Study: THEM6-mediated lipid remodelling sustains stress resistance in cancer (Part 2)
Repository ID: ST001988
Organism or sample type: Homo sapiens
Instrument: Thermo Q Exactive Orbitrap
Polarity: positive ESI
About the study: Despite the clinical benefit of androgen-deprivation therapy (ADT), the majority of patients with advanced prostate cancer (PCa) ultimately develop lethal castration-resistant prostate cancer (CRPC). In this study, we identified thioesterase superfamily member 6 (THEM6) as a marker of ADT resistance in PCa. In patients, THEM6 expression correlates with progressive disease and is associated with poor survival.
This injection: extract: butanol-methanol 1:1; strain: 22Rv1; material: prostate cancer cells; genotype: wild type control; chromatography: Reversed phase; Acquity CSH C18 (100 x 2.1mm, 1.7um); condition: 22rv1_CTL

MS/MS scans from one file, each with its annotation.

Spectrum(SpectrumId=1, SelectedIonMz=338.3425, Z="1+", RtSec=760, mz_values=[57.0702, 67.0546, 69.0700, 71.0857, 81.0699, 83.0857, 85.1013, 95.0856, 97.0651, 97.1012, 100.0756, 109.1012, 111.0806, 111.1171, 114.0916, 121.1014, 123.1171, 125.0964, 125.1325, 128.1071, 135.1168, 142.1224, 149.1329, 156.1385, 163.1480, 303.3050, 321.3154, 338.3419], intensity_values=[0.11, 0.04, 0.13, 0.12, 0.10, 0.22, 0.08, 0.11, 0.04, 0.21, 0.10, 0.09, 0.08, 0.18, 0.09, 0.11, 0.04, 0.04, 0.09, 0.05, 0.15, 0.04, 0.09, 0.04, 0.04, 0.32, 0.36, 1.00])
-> [M+H]+ of FA 22:1 amide, C22H43NO; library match, given at the level the spectrum supports. The chain is known only by its carbons and double bonds.
Peaks:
  338.3419 C22H44NO+ precursor
  321.3154 C22H41O+
  303.3050 C22H39+
  163.1480 C12H19+
  156.1385 C9H18NO+
  149.1329 C11H17+
  142.1224 C8H16NO+
  135.1168 C10H15+
  128.1071 C7H14NO+
  125.1325 C9H17+
  125.0964 C8H13O+
  123.1171 C9H15+
  121.1014 C9H13+
  114.0916 C6H12NO+
  111.1171 C8H15+
  111.0806 C7H11O+
  109.1012 C8H13+
  100.0756 C5H10NO+
  97.1012 C7H13+
  97.0651 C6H9O+
  95.0856 C7H11+
  85.1013 C6H13+
  83.0857 C6H11+
  81.0699 C6H9+
  71.0857 C5H11+
  69.0700 C5H9+
  67.0546 C5H7+
  57.0702 C4H9+

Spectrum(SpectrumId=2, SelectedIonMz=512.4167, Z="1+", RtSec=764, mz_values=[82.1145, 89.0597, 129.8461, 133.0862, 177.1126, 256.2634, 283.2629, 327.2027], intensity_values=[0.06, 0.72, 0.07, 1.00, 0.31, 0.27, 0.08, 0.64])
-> The ion is C26H58NO8+. (p = 0.99).
Peaks:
  327.2027 C14H31O8+
  256.2634 C16H34NO+
  177.1126 C8H17O4+
  133.0862 C6H13O3+
  89.0597 C4H9O2+

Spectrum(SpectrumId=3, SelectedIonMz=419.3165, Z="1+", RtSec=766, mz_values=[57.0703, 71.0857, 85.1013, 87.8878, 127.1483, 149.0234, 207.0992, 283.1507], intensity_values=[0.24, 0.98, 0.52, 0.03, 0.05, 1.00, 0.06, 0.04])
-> Formula only (level 4): ion C26H43O4+; adduct uncertain.
Peaks:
  149.0234 C8H5O3+
  127.1483 C9H19+
  85.1013 C6H13+
  71.0857 C5H11+
  57.0703 C4H9+

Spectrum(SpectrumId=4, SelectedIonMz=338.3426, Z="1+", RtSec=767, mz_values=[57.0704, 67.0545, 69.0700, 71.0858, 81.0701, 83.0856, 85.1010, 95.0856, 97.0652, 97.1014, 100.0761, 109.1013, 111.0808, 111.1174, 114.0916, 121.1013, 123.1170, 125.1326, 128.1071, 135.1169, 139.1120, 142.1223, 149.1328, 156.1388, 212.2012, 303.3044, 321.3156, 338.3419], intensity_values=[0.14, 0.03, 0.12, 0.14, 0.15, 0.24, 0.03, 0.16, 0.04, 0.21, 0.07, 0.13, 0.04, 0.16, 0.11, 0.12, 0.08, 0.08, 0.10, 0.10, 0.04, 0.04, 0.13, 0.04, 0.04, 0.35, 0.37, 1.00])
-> C22H43NO, seen as [M+H]+: FA 22:1 amide.
Peaks:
  338.3419 C22H44NO+ precursor
  321.3156 C22H41O+
  303.3044 C22H39+
  212.2012 C13H26NO+
  156.1388 C9H18NO+
  149.1328 C11H17+
  142.1223 C8H16NO+
  139.1120 C9H15O+
  135.1169 C10H15+
  128.1071 C7H14NO+
  125.1326 C9H17+
  123.1170 C9H15+
  121.1013 C9H13+
  114.0916 C6H12NO+
  111.1174 C8H15+
  111.0808 C7H11O+
  109.1013 C8H13+
  100.0761 C5H10NO+
  97.1014 C7H13+
  97.0652 C6H9O+
  95.0856 C7H11+
  85.1010 C6H13+
  83.0856 C6H11+
  81.0701 C6H9+
  71.0858 C5H11+
  69.0700 C5H9+
  67.0545 C5H7+
  57.0704 C4H9+

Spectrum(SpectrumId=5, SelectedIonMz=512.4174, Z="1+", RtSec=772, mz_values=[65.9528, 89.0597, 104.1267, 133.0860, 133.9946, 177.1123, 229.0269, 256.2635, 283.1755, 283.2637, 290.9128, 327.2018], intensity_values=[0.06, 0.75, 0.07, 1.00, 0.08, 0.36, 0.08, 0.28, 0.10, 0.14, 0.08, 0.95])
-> The ion is C26H58NO8+. Class: Organooxygen compounds. (p = 0.99).
Peaks:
  327.2018 C14H31O8+
  283.1755 C12H27O7+
  256.2635 C16H34NO+
  177.1123 C8H17O4+
  133.0860 C6H13O3+
  89.0597 C4H9O2+

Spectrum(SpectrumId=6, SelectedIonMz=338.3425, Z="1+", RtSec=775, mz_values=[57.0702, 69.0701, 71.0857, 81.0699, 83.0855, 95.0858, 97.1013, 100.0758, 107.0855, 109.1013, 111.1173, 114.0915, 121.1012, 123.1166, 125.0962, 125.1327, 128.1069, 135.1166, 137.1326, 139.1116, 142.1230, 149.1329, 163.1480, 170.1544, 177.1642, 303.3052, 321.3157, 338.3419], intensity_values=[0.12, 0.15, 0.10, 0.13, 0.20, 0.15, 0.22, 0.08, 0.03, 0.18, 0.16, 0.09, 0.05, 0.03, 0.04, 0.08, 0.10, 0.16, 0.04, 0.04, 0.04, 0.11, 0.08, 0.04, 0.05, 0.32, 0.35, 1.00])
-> C22H43NO, seen as [M+H]+: FA 22:1 amide.
Peaks:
  338.3419 C22H44NO+ precursor
  321.3157 C22H41O+
  303.3052 C22H39+
  177.1642 C13H21+
  170.1544 C10H20NO+
  163.1480 C12H19+
  149.1329 C11H17+
  142.1230 C8H16NO+
  139.1116 C9H15O+
  137.1326 C10H17+
  135.1166 C10H15+
  128.1069 C7H14NO+
  125.1327 C9H17+
  125.0962 C8H13O+
  123.1166 C9H15+
  121.1012 C9H13+
  114.0915 C6H12NO+
  111.1173 C8H15+
  109.1013 C8H13+
  107.0855 C8H11+
  100.0758 C5H10NO+
  97.1013 C7H13+
  95.0858 C7H11+
  83.0855 C6H11+
  81.0699 C6H9+
  71.0857 C5H11+
  69.0701 C5H9+
  57.0702 C4H9+

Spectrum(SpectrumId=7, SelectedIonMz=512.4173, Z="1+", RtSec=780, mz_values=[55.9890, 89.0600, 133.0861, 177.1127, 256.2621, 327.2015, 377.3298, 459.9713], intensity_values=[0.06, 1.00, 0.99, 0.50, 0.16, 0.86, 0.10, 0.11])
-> Likely formula C26H54O8 ([M+NH4]+, ion C26H58NO8+). (p = 0.95).
Peaks:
  377.3298 C24H43NO2+•
  327.2015 C14H31O8+
  177.1127 C8H17O4+
  133.0861 C6H13O3+
  89.0600 C4H9O2+
Candidates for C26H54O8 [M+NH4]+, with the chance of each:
  Dodecylheptaglycol, CCCCCCCCCCCCOCCOCCOCCOCCOCCOCCOCCO 0.30
  CCCCCCCCCCC(C)OCCOCCOCCOCCOCCOCCOCCO (in silico) 0.05
  not listed 0.65

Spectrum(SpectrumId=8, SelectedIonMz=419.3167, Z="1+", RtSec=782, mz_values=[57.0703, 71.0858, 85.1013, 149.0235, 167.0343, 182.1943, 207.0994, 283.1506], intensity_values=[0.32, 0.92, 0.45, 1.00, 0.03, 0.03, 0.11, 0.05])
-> Best formula C26H42O4 as [M+H]+; not identified further.
Peaks:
  149.0235 C8H5O3+
  85.1013 C6H13+
  71.0858 C5H11+
  57.0703 C4H9+

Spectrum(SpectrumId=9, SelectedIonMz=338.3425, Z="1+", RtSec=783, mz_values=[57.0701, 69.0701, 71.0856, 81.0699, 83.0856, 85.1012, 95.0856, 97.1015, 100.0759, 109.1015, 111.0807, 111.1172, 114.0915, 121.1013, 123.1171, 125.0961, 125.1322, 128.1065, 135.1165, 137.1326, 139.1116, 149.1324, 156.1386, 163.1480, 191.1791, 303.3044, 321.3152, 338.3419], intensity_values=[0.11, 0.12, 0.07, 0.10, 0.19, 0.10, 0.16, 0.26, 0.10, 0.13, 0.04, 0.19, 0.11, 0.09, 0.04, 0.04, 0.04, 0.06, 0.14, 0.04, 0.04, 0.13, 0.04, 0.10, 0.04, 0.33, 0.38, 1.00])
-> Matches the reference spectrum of FA 22:1 amide: C22H43NO, ion [M+H]+.
Peaks:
  338.3419 C22H44NO+ precursor
  321.3152 C22H41O+
  303.3044 C22H39+
  163.1480 C12H19+
  156.1386 C9H18NO+
  149.1324 C11H17+
  139.1116 C9H15O+
  137.1326 C10H17+
  135.1165 C10H15+
  128.1065 C7H14NO+
  125.1322 C9H17+
  125.0961 C8H13O+
  123.1171 C9H15+
  121.1013 C9H13+
  114.0915 C6H12NO+
  111.1172 C8H15+
  111.0807 C7H11O+
  109.1015 C8H13+
  100.0759 C5H10NO+
  97.1015 C7H13+
  95.0856 C7H11+
  85.1012 C6H13+
  83.0856 C6H11+
  81.0699 C6H9+
  71.0856 C5H11+
  69.0701 C5H9+
  57.0701 C4H9+

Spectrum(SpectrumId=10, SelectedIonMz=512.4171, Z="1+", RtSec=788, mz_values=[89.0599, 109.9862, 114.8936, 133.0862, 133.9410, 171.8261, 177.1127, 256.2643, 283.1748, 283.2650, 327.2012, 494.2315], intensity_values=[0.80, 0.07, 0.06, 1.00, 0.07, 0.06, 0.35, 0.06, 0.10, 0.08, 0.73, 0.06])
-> Likely formula C26H54O8 ([M+NH4]+, ion C26H58NO8+). (p = 0.95).
Peaks:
  327.2012 C14H31O8+
  283.1748 C12H27O7+
  256.2643 C16H34NO+
  177.1127 C8H17O4+
  133.0862 C6H13O3+
  89.0599 C4H9O2+
Candidates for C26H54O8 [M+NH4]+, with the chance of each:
  Dodecylheptaglycol, CCCCCCCCCCCCOCCOCCOCCOCCOCCOCCOCCO 0.30
  CCCCCCCCCCC(C)OCCOCCOCCOCCOCCOCCOCCO (in silico) 0.05
  not listed 0.65

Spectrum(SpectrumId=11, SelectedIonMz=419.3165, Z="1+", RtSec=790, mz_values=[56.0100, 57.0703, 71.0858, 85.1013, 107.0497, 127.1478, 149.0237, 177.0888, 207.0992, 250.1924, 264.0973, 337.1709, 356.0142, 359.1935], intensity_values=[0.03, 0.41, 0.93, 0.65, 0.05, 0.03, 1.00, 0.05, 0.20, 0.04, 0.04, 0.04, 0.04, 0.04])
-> C26H43O4+ fits the precursor and fragments; [M+H]+ of C26H42O4. Structure not assigned.
Peaks:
  149.0237 C8H5O3+
  107.0497 C7H7O+
  85.1013 C6H13+
  71.0858 C5H11+
  57.0703 C4H9+

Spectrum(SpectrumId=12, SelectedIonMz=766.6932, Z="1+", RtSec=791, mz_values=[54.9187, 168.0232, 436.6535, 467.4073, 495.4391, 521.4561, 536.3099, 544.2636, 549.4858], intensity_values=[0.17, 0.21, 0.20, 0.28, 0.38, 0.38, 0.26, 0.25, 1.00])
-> [M+NH4]+ of TG 44:1, C47H88O6 (rule-based lipid annotation). Sum composition; the individual chains are not resolved.
Peaks:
  549.4858 C35H65O4+
  521.4561 C33H61O4+
  495.4391 C31H59O4+

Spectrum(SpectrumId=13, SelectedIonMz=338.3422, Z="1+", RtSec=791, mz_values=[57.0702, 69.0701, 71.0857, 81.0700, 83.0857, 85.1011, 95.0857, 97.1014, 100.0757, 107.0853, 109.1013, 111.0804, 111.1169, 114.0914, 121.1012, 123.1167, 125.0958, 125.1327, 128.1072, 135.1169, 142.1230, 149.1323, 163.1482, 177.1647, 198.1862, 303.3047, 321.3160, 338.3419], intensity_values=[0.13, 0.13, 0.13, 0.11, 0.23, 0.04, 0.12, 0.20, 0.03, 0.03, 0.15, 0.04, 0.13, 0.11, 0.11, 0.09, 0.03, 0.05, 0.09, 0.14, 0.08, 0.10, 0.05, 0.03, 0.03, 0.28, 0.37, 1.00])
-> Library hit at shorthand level: FA 22:1 amide | C22H43NO | [M+H]+.
Peaks:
  338.3419 C22H44NO+ precursor
  321.3160 C22H41O+
  303.3047 C22H39+
  198.1862 C12H24NO+
  177.1647 C13H21+
  163.1482 C12H19+
  149.1323 C11H17+
  142.1230 C8H16NO+
  135.1169 C10H15+
  128.1072 C7H14NO+
  125.1327 C9H17+
  125.0958 C8H13O+
  123.1167 C9H15+
  121.1012 C9H13+
  114.0914 C6H12NO+
  111.1169 C8H15+
  111.0804 C7H11O+
  109.1013 C8H13+
  107.0853 C8H11+
  100.0757 C5H10NO+
  97.1014 C7H13+
  95.0857 C7H11+
  85.1011 C6H13+
  83.0857 C6H11+
  81.0700 C6H9+
  71.0857 C5H11+
  69.0701 C5H9+
  57.0702 C4H9+

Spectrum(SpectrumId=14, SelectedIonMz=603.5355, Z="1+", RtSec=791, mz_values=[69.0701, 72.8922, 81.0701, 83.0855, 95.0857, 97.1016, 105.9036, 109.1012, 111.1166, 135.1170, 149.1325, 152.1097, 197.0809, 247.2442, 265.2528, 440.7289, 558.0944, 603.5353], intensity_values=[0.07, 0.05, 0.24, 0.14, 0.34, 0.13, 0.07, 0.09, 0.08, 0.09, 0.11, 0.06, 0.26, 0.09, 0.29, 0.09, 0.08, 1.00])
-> The ion is C39H71O4+. (p = 0.99).
Peaks:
  603.5353 C39H71O4+ precursor
  265.2528 C18H33O+
  197.0809 C10H13O4+
  149.1325 C11H17+
  135.1170 C10H15+
  111.1166 C8H15+
  109.1012 C8H13+
  97.1016 C7H13+
  95.0857 C7H11+
  83.0855 C6H11+
  81.0701 C6H9+
  69.0701 C5H9+

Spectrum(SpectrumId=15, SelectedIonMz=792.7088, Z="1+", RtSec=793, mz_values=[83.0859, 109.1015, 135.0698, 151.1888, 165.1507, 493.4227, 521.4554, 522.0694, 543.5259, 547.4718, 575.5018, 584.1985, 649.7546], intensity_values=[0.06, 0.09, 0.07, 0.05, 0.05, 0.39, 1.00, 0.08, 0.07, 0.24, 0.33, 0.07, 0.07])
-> Level 3: TG 46:2 | C49H90O6 | [M+NH4]+.
Peaks:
  575.5018 C37H67O4+
  547.4718 C35H63O4+
  521.4554 C33H61O4+
  109.1015 C8H13+
  83.0859 C6H11+

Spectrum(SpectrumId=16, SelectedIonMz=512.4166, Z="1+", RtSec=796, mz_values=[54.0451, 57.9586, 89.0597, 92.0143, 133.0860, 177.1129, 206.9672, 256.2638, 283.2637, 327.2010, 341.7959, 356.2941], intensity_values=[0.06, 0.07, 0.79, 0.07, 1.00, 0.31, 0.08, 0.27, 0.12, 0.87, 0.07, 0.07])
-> The ion is C26H58NO8+. Class: Organooxygen compounds. (p = 0.99).
Peaks:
  327.2010 C14H31O8+
  256.2638 C16H34NO+
  177.1129 C8H17O4+
  133.0860 C6H13O3+
  89.0597 C4H9O2+

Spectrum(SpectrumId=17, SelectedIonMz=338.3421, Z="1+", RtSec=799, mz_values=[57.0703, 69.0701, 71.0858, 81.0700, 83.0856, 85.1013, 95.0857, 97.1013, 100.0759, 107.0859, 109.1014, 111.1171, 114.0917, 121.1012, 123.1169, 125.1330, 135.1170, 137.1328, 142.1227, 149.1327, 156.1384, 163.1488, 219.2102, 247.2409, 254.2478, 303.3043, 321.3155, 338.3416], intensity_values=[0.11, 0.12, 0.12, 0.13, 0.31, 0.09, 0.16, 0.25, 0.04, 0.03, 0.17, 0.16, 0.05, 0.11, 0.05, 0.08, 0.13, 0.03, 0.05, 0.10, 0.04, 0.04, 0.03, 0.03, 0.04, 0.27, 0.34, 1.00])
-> C22H43NO, seen as [M+H]+: FA 22:1 amide.
Peaks:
  338.3416 C22H44NO+ precursor
  321.3155 C22H41O+
  303.3043 C22H39+
  254.2478 C16H32NO+
  163.1488 C12H19+
  156.1384 C9H18NO+
  149.1327 C11H17+
  142.1227 C8H16NO+
  137.1328 C10H17+
  135.1170 C10H15+
  125.1330 C9H17+
  123.1169 C9H15+
  121.1012 C9H13+
  114.0917 C6H12NO+
  111.1171 C8H15+
  109.1014 C8H13+
  107.0859 C8H11+
  100.0759 C5H10NO+
  97.1013 C7H13+
  95.0857 C7H11+
  85.1013 C6H13+
  83.0856 C6H11+
  81.0700 C6H9+
  71.0858 C5H11+
  69.0701 C5H9+
  57.0703 C4H9+

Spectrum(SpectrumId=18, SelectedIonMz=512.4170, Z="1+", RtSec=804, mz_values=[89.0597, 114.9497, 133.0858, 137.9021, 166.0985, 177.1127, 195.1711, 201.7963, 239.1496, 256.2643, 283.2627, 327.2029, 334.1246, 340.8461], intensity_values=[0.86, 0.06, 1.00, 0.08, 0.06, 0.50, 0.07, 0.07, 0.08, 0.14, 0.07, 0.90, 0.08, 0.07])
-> Likely formula C26H54O8 ([M+NH4]+, ion C26H58NO8+). Class: Organooxygen compounds. (p = 0.94).
Peaks:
  327.2029 C14H31O8+
  256.2643 C16H34NO+
  239.1496 C10H23O6+
  177.1127 C8H17O4+
  133.0858 C6H13O3+
  89.0597 C4H9O2+
Candidates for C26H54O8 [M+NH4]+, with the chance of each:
  Dodecylheptaglycol, CCCCCCCCCCCCOCCOCCOCCOCCOCCOCCOCCO 0.30
  CCCCCCCCCCC(C)OCCOCCOCCOCCOCCOCCOCCO (in silico) 0.05
  not listed 0.65

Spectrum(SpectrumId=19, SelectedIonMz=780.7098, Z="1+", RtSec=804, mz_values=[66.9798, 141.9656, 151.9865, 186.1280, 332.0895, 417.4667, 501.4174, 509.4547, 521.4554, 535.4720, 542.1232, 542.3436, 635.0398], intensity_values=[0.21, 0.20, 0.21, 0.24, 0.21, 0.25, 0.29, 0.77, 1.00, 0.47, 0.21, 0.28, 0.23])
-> The ion is C48H94NO6+. (p = 1.00).
Peaks:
  535.4720 C34H63O4+
  521.4554 C33H61O4+
  509.4547 C32H61O4+
  501.4174 C29H57O6+
  186.1280 C13H16N+

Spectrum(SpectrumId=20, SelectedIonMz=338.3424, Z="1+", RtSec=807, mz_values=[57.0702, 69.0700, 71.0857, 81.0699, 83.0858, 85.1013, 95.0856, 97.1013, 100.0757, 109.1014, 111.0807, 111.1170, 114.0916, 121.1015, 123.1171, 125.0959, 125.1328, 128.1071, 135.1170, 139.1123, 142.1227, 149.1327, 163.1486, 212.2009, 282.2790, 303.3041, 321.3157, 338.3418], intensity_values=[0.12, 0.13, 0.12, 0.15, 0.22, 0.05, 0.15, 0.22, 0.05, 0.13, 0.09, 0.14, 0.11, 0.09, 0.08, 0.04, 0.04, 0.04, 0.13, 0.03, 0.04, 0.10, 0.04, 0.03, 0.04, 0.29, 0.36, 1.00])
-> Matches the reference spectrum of FA 22:1 amide: C22H43NO, ion [M+H]+. Double-bond position and branching are not determined.
Peaks:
  338.3418 C22H44NO+ precursor
  321.3157 C22H41O+
  303.3041 C22H39+
  212.2009 C13H26NO+
  163.1486 C12H19+
  149.1327 C11H17+
  142.1227 C8H16NO+
  139.1123 C9H15O+
  135.1170 C10H15+
  128.1071 C7H14NO+
  125.1328 C9H17+
  125.0959 C8H13O+
  123.1171 C9H15+
  121.1015 C9H13+
  114.0916 C6H12NO+
  111.1170 C8H15+
  111.0807 C7H11O+
  109.1014 C8H13+
  100.0757 C5H10NO+
  97.1013 C7H13+
  95.0856 C7H11+
  85.1013 C6H13+
  83.0858 C6H11+
  81.0699 C6H9+
  71.0857 C5H11+
  69.0700 C5H9+
  57.0702 C4H9+

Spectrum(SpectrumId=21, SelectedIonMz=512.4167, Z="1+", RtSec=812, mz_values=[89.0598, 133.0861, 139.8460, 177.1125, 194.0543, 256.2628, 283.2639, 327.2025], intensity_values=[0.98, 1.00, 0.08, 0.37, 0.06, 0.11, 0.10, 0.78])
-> Likely formula C26H54O8 ([M+NH4]+, ion C26H58NO8+). (p = 0.95).
Peaks:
  327.2025 C14H31O8+
  256.2628 C16H34NO+
  177.1125 C8H17O4+
  133.0861 C6H13O3+
  89.0598 C4H9O2+
Candidates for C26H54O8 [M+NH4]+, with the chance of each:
  Dodecylheptaglycol, CCCCCCCCCCCCOCCOCCOCCOCCOCCOCCOCCO 0.30
  CCCCCCCCCCC(C)OCCOCCOCCOCCOCCOCCOCCO (in silico) 0.05
  not listed 0.65

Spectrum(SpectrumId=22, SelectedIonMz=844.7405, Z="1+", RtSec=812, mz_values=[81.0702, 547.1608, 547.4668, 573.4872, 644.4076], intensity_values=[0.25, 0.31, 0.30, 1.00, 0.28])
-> Likely formula C53H94O6 ([M+NH4]+, ion C53H98NO6+). (p = 0.95).
Peaks:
  573.4872 C37H65O4+
  81.0702 C6H9+
